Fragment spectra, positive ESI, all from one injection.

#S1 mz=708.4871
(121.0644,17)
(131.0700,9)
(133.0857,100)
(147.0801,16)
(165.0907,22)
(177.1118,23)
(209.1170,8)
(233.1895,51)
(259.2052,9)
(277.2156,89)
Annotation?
Ion C36H70NO12+, likely [M+NH4]+ of C36H66O12; structure open. (p = 0.90). Retention time: 347 s.
Possible structures for C36H66O12 [M+NH4]+ (probability): Octoxynol-11, CC(C)(C)CC(C)(C)c1ccc(OCCOCCOCCOCCOCCOCCOCCOCCOCCOCCOCCO)cc1: 0.44 | CCCCCCCCc1ccc(OCCOCCOCCOCCOCCOCCOCCOCCOCCOCCOCCO)cc1: 0.20 | other: 0.36
Peaks: m/z 121.0644 C8H9O+ | m/z 131.0700 C6H11O3+ | m/z 133.0857 C6H13O3+ | m/z 147.0801 C10H11O+ | m/z 165.0907 C10H13O2+ | m/z 177.1118 C8H17O4+ | m/z 209.1170 C12H17O3+ | m/z 233.1895 C16H25O+ | m/z 259.2052 C18H27O+ | m/z 277.2156 C18H29O2+

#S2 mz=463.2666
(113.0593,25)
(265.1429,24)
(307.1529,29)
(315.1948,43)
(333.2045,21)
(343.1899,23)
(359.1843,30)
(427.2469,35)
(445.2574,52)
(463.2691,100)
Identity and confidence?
Composition C26H39O7+; not identified further. (p = 0.92). Retention time: 295 s.
Peaks: m/z 113.0593 C6H9O2+ | m/z 265.1429 C15H21O4+ | m/z 307.1529 C17H23O5+ | m/z 315.1948 C20H27O3+ | m/z 333.2045 C20H29O4+ | m/z 343.1899 C21H27O4+ | m/z 359.1843 C21H27O5+ | m/z 427.2469 C26H35O5+ (loss of 2 H2O) | m/z 445.2574 C26H37O6+ (loss of H2O) | m/z 463.2691 precursor

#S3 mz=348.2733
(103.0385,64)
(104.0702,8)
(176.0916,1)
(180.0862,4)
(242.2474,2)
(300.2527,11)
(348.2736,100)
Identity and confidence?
Ion formula probably C18H38NO5+. (p = 0.50). Retention time: 343 s.
Peaks: m/z 103.0385 C4H7O3+ | m/z 104.0702 C4H10NO2+ | m/z 180.0862 C6H14NO5+ | m/z 300.2527 C17H34NO3+ (loss of CH4O2) | m/z 348.2736 precursor

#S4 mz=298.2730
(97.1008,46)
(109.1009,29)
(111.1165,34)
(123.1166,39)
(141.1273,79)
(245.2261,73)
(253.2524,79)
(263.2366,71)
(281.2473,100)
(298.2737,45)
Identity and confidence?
Composition C18H36NO2+; not identified further. (p = 0.98). Retention time: 399 s.
Peaks: m/z 97.1008 C7H13+ | m/z 109.1009 C8H13+ | m/z 111.1165 C8H15+ | m/z 123.1166 C9H15+ | m/z 141.1273 C9H17O+ | m/z 245.2261 C18H29+ (loss of 2 H2O + NH3) | m/z 253.2524 C17H33O+ (loss of CH3NO) | m/z 263.2366 C18H31O+ (loss of H2O + NH3) | m/z 281.2473 C18H33O2+ (loss of NH3) | m/z 298.2737 precursor

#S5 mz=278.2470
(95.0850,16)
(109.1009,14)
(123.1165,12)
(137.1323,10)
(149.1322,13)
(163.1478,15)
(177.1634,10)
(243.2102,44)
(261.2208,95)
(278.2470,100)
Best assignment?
Composition C18H32NO+; not identified further. (p = 0.98). Retention time: 318 s.
Peaks: m/z 95.0850 C7H11+ | m/z 109.1009 C8H13+ | m/z 123.1165 C9H15+ | m/z 137.1323 C10H17+ | m/z 149.1322 C11H17+ | m/z 163.1478 C12H19+ | m/z 177.1634 C13H21+ | m/z 243.2102 C18H27+ (loss of H2O + NH3) | m/z 261.2208 C18H29O+ (loss of NH3) | m/z 278.2470 precursor

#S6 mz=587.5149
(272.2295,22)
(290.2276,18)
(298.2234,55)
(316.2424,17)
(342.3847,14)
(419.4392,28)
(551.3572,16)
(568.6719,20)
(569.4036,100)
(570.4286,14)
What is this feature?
Unknown. Retention time: 319 s.

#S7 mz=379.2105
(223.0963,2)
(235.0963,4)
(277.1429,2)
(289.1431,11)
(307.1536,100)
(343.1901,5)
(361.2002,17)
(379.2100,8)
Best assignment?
Composition C21H31O6+; not identified further. (p = 1.00). Retention time: 211 s.
Peaks: m/z 235.0963 C13H15O4+ | m/z 289.1431 C17H21O4+ (loss of C4H10O2) | m/z 307.1536 C17H23O5+ (loss of C4H8O) | m/z 343.1901 C21H27O4+ (loss of 2 H2O) | m/z 361.2002 C21H29O5+ (loss of H2O) | m/z 379.2100 precursor

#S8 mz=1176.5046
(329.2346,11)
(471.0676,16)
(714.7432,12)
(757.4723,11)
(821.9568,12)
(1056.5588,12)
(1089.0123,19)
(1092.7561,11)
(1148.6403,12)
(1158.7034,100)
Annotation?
No confident match or formula. Retention time: 267 s.

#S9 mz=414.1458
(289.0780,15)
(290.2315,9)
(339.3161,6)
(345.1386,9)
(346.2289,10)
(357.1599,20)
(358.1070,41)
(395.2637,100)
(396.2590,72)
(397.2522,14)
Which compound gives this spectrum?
No annotation. Retention time: 395 s.

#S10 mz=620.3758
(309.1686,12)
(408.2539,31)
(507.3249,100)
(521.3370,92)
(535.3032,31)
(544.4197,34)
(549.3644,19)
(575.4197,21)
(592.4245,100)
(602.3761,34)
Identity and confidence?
No confident match or formula. Retention time: 245 s.

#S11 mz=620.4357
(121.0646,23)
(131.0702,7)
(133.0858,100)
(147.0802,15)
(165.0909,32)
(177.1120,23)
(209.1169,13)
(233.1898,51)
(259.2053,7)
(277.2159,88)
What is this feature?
Ion C32H62NO10+, likely [M+NH4]+ of C32H58O10; structure open. (p = 1.00). Retention time: 358 s.
Possible structures for C32H58O10 [M+NH4]+ (probability): Igepal CA, CC(C)(C)CC(C)(C)c1ccc(OCCOCCOCCOCCOCCOCCOCCOCCOCCO)cc1: 0.44 | CCCCCCCCc1ccc(OCCOCCOCCOCCOCCOCCOCCOCCOCCO)cc1: 0.14 | other: 0.42
Peaks: m/z 121.0646 C8H9O+ | m/z 131.0702 C6H11O3+ | m/z 133.0858 C6H13O3+ | m/z 147.0802 C10H11O+ | m/z 165.0909 C10H13O2+ | m/z 177.1120 C8H17O4+ | m/z 209.1169 C12H17O3+ | m/z 233.1898 C16H25O+ | m/z 259.2053 C18H27O+ | m/z 277.2159 C18H29O2+

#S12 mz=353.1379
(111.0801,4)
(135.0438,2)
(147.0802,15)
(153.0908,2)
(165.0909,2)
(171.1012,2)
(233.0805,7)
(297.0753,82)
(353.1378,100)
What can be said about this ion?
Ion C21H21O5+, likely [M+H]+ of C21H20O5; structure open. (p = 0.97). Retention time: 237 s.
Possible structures for C21H20O5 [M+H]+ (probability): Gancaonin G, COc1cc2occ(-c3ccc(O)cc3)c(=O)c2c(O)c1CC=C(C)C: 0.18 | COc1cc(O)c2c(=O)c(-c3ccc(O)cc3)coc2c1CC=C(C)C: 0.04 | other: 0.78
Peaks: m/z 111.0801 C7H11O+ | m/z 147.0802 C10H11O+ | m/z 233.0805 C13H13O4+ | m/z 297.0753 C17H13O5+ (loss of C4H8) | m/z 353.1378 precursor

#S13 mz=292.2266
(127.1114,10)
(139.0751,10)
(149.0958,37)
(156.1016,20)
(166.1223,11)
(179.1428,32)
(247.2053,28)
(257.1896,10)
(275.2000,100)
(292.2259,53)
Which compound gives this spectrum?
Composition C18H30NO2+; not identified further. (p = 0.97). Retention time: 303 s.
Peaks: m/z 127.1114 C8H15O+ | m/z 139.0751 C8H11O2+ | m/z 149.0958 C10H13O+ | m/z 156.1016 C8H14NO2+ | m/z 166.1223 C10H16NO+ | m/z 179.1428 C12H19O+ | m/z 247.2053 C17H27O+ (loss of CH3NO) | m/z 257.1896 C18H25O+ (loss of H2O + NH3) | m/z 275.2000 C18H27O2+ (loss of NH3) | m/z 292.2259 precursor

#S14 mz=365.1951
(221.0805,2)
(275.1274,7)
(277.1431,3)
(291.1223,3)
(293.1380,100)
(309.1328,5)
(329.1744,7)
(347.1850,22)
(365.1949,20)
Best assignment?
Ion C20H29O6+, likely [M+H]+ of C20H28O6; structure open. (p = 0.93). Retention time: 203 s.
Peaks: m/z 275.1274 C16H19O4+ (loss of C4H10O2) | m/z 293.1380 C16H21O5+ (loss of C4H8O) | m/z 309.1328 C16H21O6+ (loss of C4H8) | m/z 329.1744 C20H25O4+ (loss of 2 H2O) | m/z 347.1850 C20H27O5+ (loss of H2O) | m/z 365.1949 precursor

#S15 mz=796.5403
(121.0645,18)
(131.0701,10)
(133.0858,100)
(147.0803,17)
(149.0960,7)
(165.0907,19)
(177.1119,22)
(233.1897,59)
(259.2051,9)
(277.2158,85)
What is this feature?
Ion C40H78NO14+, likely [M+NH4]+ of C40H74O14; structure open. (p = 0.92). Retention time: 339 s.
Possible structures for C40H74O14 [M+NH4]+ (probability): Triton X-100.13, CC(C)(C)CC(C)(C)c1ccc(OCCOCCOCCOCCOCCOCCOCCOCCOCCOCCOCCOCCOCCO)cc1: 0.46 | CCCCCCCCc1ccc(OCCOCCOCCOCCOCCOCCOCCOCCOCCOCCOCCOCCOCCO)cc1: 0.13 | other: 0.41
Peaks: m/z 121.0645 C8H9O+ | m/z 131.0701 C6H11O3+ | m/z 133.0858 C6H13O3+ | m/z 147.0803 C10H11O+ | m/z 149.0960 C10H13O+ | m/z 165.0907 C10H13O2+ | m/z 177.1119 C8H17O4+ | m/z 233.1897 C16H25O+ | m/z 259.2051 C18H27O+ | m/z 277.2158 C18H29O2+

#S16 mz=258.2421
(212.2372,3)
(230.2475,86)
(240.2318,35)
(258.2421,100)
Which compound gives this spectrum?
Ion C15H32NO2+, likely [M+H]+ of C15H31NO2; structure open. (p = 0.95). Retention time: 410 s.
Peaks: m/z 230.2475 C14H32NO+ (loss of CO) | m/z 240.2318 C15H30NO+ (loss of H2O) | m/z 258.2421 precursor

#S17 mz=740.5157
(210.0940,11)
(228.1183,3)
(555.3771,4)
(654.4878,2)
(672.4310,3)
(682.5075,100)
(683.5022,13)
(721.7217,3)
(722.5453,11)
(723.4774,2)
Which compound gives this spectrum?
Composition C38H70N5O9+; not identified further. This ion alone may not settle the call. (p = 0.90). Retention time: 427 s.
Peaks: m/z 682.5075 C36H68N5O7+ (loss of C2H2O2)

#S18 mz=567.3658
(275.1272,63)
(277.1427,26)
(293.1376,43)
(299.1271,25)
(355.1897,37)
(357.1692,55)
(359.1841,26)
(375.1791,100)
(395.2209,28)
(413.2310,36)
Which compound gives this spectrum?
Composition C35H51O6+; not identified further. (p = 0.96). Retention time: 401 s.
Peaks: m/z 275.1272 C16H19O4+ | m/z 277.1427 C16H21O4+ | m/z 293.1376 C16H21O5+ | m/z 299.1271 C18H19O4+ | m/z 355.1897 C22H27O4+ | m/z 357.1692 C21H25O5+ | m/z 359.1841 C21H27O5+ | m/z 375.1791 C21H27O6+ | m/z 395.2209 C25H31O4+ | m/z 413.2310 C25H33O5+

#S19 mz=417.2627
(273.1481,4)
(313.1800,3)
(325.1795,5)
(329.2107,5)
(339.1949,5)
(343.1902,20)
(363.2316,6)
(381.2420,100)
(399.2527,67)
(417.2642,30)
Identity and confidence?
Level 3: related to the [M+H-H2O]+ ion of 12-Ketolithocholic acid, CC(CCC(=O)O)C1CCC2C3CCC4CC(O)CCC4(C)C3CC(=O)C12C, with +CO2 (+43.9898 Da). Ion formula C25H37O5+. Treat the relationship as a lead only. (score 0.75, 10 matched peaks). Retention time: 204 s.
Peaks: m/z 273.1481 C17H21O3+ | m/z 329.2107 C21H29O3+ (loss of C4H8O2) | m/z 363.2316 C25H31O2+ (loss of 3 H2O) | m/z 381.2420 C25H33O3+ (loss of 2 H2O) | m/z 399.2527 C25H35O4+ (loss of H2O) | m/z 417.2642 precursor

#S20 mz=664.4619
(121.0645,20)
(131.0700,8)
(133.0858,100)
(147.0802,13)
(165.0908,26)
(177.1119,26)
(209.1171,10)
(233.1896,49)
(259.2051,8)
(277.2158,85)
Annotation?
Ion C34H66NO11+, likely [M+NH4]+ of C34H62O11; structure open. Class: Benzene and substituted derivatives. (p = 0.97). Retention time: 352 s.
Possible structures for C34H62O11 [M+NH4]+ (probability): Oxtoxynol-10, CC(C)(C)CC(C)(C)c1ccc(OCCOCCOCCOCCOCCOCCOCCOCCOCCOCCO)cc1: 0.47 | CCCCCCCCc1ccc(OCCOCCOCCOCCOCCOCCOCCOCCOCCOCCO)cc1: 0.09 | CCCCCC(C)(C)c1ccc(OCCOCCOCCOCCOCCOCCOCCOCCOCCOCCO)cc1: 0.03 | other: 0.41
Peaks: m/z 121.0645 C8H9O+ | m/z 131.0700 C6H11O3+ | m/z 133.0858 C6H13O3+ | m/z 147.0802 C10H11O+ | m/z 165.0908 C10H13O2+ | m/z 177.1119 C8H17O4+ | m/z 209.1171 C12H17O3+ | m/z 233.1896 C16H25O+ | m/z 259.2051 C18H27O+ | m/z 277.2158 C18H29O2+

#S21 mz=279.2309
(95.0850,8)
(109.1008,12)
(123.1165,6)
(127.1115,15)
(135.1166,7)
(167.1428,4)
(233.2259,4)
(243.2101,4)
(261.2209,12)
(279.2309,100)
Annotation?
Composition C18H31O2+; not identified further. Class: Fatty Acyls. (p = 1.00). Retention time: 389 s.
Peaks: m/z 95.0850 C7H11+ | m/z 109.1008 C8H13+ | m/z 123.1165 C9H15+ | m/z 127.1115 C8H15O+ | m/z 135.1166 C10H15+ | m/z 167.1428 C11H19O+ | m/z 233.2259 C17H29+ (loss of CH2O2) | m/z 243.2101 C18H27+ (loss of 2 H2O) | m/z 261.2209 C18H29O+ (loss of H2O) | m/z 279.2309 precursor

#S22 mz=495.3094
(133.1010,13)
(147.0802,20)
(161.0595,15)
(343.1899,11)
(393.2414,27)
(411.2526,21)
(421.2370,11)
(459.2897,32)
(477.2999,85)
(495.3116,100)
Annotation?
Precursor ion composition C31H43O5+; no structure assigned. Retention time: 247 s.
Peaks: m/z 133.1010 C10H13+ | m/z 147.0802 C10H11O+ | m/z 161.0595 C10H9O2+ | m/z 343.1899 C21H27O4+ | m/z 393.2414 C26H33O3+ | m/z 411.2526 C26H35O4+ (loss of C5H8O) | m/z 421.2370 C27H33O4+ (loss of C4H10O) | m/z 459.2897 C31H39O3+ (loss of 2 H2O) | m/z 477.2999 C31H41O4+ (loss of H2O) | m/z 495.3116 precursor

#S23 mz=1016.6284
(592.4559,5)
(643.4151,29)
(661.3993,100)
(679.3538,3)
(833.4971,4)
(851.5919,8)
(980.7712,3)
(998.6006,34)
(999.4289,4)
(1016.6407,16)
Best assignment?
Unknown. Retention time: 233 s.

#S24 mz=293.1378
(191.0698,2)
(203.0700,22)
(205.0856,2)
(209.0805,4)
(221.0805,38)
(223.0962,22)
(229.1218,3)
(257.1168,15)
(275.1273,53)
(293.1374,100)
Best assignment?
Ion C16H21O5+, likely [M+H]+ of C16H20O5; structure open. (p = 0.79). Retention time: 378 s.
Peaks: m/z 191.0698 C11H11O3+ | m/z 203.0700 C12H11O3+ (loss of C4H10O2) | m/z 209.0805 C11H13O4+ (loss of C5H8O) | m/z 221.0805 C12H13O4+ (loss of C4H8O) | m/z 223.0962 C12H15O4+ (loss of C4H6O) | m/z 229.1218 C15H17O2+ (loss of CH2O2 + H2O) | m/z 257.1168 C16H17O3+ (loss of 2 H2O) | m/z 275.1273 C16H19O4+ (loss of H2O) | m/z 293.1374 precursor

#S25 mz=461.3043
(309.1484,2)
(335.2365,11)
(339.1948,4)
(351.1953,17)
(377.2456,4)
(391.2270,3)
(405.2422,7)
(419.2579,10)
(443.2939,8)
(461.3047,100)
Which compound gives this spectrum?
Precursor ion composition C31H41O3+; no structure assigned. Retention time: 368 s.
Peaks: m/z 309.1484 C20H21O3+ | m/z 335.2365 C24H31O+ | m/z 339.1948 C22H27O3+ | m/z 351.1953 C23H27O3+ | m/z 377.2456 C26H33O2+ (loss of C5H8O) | m/z 391.2270 C26H31O3+ (loss of C5H10) | m/z 405.2422 C27H33O3+ (loss of C4H8) | m/z 419.2579 C28H35O3+ (loss of C3H6) | m/z 443.2939 C31H39O2+ (loss of H2O) | m/z 461.3047 precursor

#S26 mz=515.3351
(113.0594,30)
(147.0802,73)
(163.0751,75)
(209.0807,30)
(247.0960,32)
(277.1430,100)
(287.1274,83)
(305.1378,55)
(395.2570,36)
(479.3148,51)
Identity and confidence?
Composition C31H47O6+; not identified further. (p = 1.00). Retention time: 399 s.
Peaks: m/z 113.0594 C6H9O2+ | m/z 147.0802 C10H11O+ | m/z 163.0751 C10H11O2+ | m/z 209.0807 C11H13O4+ | m/z 247.0960 C14H15O4+ | m/z 277.1430 C16H21O4+ | m/z 287.1274 C17H19O4+ | m/z 305.1378 C17H21O5+ | m/z 395.2570 C26H35O3+ | m/z 479.3148 C31H43O4+ (loss of 2 H2O)

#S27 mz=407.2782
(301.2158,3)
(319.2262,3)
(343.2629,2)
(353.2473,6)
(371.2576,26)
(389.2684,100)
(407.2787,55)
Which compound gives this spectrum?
Composition C24H39O5+; not identified further. (p = 0.99). Retention time: 213 s.
Peaks: m/z 353.2473 C24H33O2+ (loss of 3 H2O) | m/z 371.2576 C24H35O3+ (loss of 2 H2O) | m/z 389.2684 C24H37O4+ (loss of H2O) | m/z 407.2787 precursor

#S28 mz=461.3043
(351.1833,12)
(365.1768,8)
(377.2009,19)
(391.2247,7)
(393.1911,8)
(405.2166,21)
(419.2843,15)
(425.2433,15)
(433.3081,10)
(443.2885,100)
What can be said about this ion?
Unknown. Retention time: 337 s.

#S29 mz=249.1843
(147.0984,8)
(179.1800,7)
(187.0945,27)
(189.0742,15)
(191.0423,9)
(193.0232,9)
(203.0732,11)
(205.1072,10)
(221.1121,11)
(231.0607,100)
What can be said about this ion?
Unknown. Retention time: 398 s.

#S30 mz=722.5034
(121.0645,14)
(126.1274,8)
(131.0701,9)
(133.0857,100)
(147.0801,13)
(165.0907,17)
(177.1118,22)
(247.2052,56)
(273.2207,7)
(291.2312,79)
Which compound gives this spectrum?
Composition C37H72NO12+; not identified further. (p = 0.99). Retention time: 386 s.
Peaks: m/z 121.0645 C8H9O+ | m/z 131.0701 C6H11O3+ | m/z 133.0857 C6H13O3+ | m/z 147.0801 C10H11O+ | m/z 165.0907 C10H13O2+ | m/z 177.1118 C8H17O4+ | m/z 247.2052 C17H27O+ | m/z 273.2207 C19H29O+ | m/z 291.2312 C19H31O2+

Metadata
Source given for the study: soil microbial community
Instrument: LTQ Orbitrap Velos Pro
Treatment: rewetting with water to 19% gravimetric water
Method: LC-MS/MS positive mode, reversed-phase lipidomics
Material: arid grassland soil
Time: 10 min after wet-up
Data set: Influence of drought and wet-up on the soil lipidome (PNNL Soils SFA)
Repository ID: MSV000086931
